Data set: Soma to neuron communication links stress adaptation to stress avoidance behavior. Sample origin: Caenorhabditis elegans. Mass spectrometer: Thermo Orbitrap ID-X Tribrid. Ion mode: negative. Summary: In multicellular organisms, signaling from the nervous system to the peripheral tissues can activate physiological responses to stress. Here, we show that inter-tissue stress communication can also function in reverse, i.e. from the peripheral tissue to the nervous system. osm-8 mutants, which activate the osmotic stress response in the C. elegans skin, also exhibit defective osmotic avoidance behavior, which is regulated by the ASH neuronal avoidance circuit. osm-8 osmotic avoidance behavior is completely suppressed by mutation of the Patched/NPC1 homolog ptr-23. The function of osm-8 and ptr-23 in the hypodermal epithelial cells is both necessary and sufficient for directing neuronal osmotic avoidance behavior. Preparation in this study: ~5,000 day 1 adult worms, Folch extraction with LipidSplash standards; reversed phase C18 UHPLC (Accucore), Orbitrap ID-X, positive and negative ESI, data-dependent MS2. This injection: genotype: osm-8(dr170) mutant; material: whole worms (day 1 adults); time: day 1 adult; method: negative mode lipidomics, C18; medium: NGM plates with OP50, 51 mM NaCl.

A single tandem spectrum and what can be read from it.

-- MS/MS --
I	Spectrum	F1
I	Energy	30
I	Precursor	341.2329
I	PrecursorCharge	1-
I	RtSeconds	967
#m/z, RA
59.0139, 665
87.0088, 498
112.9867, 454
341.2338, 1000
Composition C19H33O5-; not identified further. Estimated probability 0.98.
Peak formulas, by exact mass: 341.2338 C19H33O5- (precursor); 87.0088 C3H3O3-; 59.0139 C2H3O2-
